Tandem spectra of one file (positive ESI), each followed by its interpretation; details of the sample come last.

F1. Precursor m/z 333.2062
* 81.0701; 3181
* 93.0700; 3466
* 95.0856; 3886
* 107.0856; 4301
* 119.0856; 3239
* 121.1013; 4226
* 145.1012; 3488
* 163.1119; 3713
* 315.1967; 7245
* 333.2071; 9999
Level 3: related to the [M+H-2H2O]+ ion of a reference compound, CC1CCC2(CO)C(C(=O)O)=CCCC2C1(C)CCC(CO)CCO, with +O -H2 (+13.9793 Da). Ion formula C20H29O4+. The scaffold is a hypothesis. RT 10.0 min.
Fragment ions: 333.2071 precursor | 315.1967 C20H27O3+ | 163.1119 C11H15O+ | 145.1012 C11H13+ | 121.1013 C9H13+ | 119.0856 C9H11+ | 107.0856 C8H11+ | 95.0856 C7H11+ | 93.0700 C7H9+ | 81.0701 C6H9+

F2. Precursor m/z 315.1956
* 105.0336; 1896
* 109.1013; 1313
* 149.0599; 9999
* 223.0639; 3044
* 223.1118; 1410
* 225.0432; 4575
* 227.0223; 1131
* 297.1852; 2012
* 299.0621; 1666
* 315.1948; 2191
Composition C20H27O3+; not identified further. RT 10.0 min.
Fragment ions: 315.1948 precursor | 297.1852 C20H25O2+ | 149.0599 C9H9O2+ | 109.1013 C8H13+ | 105.0336 C7H5O+

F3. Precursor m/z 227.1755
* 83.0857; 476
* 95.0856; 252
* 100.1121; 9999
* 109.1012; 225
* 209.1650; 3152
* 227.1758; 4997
Composition C12H23N2O2+; not identified further. RT 10.0 min.
Fragment ions: 227.1758 precursor | 209.1650 C12H21N2O+ | 100.1121 C6H14N+ | 83.0857 C6H11+

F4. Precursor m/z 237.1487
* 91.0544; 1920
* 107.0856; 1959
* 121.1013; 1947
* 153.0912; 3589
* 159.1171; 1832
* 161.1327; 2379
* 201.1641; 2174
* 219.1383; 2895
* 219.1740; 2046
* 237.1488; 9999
Composition C14H21O3+; not identified further. RT 10.0 min.
Fragment ions: 237.1488 precursor | 219.1383 C14H19O2+ | 161.1327 C12H17+ | 159.1171 C12H15+ | 153.0912 C9H13O2+ | 121.1013 C9H13+ | 107.0856 C8H11+ | 91.0544 C7H7+

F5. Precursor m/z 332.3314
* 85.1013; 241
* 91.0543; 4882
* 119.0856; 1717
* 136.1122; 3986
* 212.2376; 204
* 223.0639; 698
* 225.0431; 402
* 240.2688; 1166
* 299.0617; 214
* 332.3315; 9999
Composition C23H42N+; not identified further. RT 10.1 min.
Fragment ions: 332.3315 precursor | 240.2688 C16H34N+ | 212.2376 C14H30N+ | 136.1122 C9H14N+ | 119.0856 C9H11+ | 91.0543 C7H7+ | 85.1013 C6H13+

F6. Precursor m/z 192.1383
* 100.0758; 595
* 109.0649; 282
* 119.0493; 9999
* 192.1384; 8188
Composition C12H18NO+; not identified further. Class: Benzene and substituted derivatives. RT 10.1 min.
Fragment ions: 192.1384 precursor | 119.0493 C8H7O+ | 100.0758 C5H10NO+

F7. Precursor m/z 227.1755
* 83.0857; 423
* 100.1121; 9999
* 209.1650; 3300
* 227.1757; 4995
Composition C12H23N2O2+; not identified further. RT 10.1 min.
Fragment ions: 227.1757 precursor | 209.1650 C12H21N2O+ | 100.1121 C6H14N+ | 83.0857 C6H11+

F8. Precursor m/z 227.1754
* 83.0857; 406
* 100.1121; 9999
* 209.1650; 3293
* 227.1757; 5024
Composition C12H23N2O2+; not identified further. RT 10.2 min.
Fragment ions: 227.1757 precursor | 209.1650 C12H21N2O+ | 100.1121 C6H14N+ | 83.0857 C6H11+

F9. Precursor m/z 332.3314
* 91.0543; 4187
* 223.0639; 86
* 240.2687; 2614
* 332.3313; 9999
Composition C23H42N+; not identified further. Class: Benzene and substituted derivatives. RT 10.3 min.
Fragment ions: 332.3313 precursor | 240.2687 C16H34N+ | 91.0543 C7H7+

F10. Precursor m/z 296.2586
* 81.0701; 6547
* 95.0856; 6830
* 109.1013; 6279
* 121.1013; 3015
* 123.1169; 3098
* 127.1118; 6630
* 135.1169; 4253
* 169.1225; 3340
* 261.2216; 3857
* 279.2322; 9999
Composition C18H34NO2+; not identified further. Class: Fatty Acyls. RT 10.3 min.
Fragment ions: 279.2322 C18H31O2+ | 261.2216 C18H29O+ | 169.1225 C10H17O2+ | 135.1169 C10H15+ | 127.1118 C8H15O+ | 123.1169 C9H15+ | 121.1013 C9H13+ | 109.1013 C8H13+ | 95.0856 C7H11+ | 81.0701 C6H9+

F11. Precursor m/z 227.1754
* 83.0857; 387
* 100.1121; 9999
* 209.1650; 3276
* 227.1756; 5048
Composition C12H23N2O2+; not identified further. RT 10.4 min.
Fragment ions: 227.1756 precursor | 209.1650 C12H21N2O+ | 100.1121 C6H14N+

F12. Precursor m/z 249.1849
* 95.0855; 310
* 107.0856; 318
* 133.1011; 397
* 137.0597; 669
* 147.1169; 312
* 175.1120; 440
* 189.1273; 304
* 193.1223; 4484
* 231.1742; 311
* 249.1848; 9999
Likely formula C16H24O2 ([M+H]+, ion C16H25O2+). RT 10.4 min.
Candidates for C16H24O2 [M+H]+, with the chance of each: 3',5'-Bis(tert-butyl)-4'-hydroxyacetophenone, CC(=O)c1cc(C(C)(C)C)c(O)c(C(C)(C)C)c1, p=7% | CCC1CCC2=C(CCC3(CC)C(=O)CCC23)O1, p=5% | none of these, p=88%
Fragment ions: 249.1848 precursor | 231.1742 C16H23O+ | 193.1223 C12H17O2+ | 189.1273 C13H17O+ | 175.1120 C12H15O+ | 147.1169 C11H15+ | 137.0597 C8H9O2+ | 133.1011 C10H13+ | 107.0856 C8H11+ | 95.0855 C7H11+

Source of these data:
Source given for the study: environmental samples
Mass spectrometer: Q Exactive
Preparation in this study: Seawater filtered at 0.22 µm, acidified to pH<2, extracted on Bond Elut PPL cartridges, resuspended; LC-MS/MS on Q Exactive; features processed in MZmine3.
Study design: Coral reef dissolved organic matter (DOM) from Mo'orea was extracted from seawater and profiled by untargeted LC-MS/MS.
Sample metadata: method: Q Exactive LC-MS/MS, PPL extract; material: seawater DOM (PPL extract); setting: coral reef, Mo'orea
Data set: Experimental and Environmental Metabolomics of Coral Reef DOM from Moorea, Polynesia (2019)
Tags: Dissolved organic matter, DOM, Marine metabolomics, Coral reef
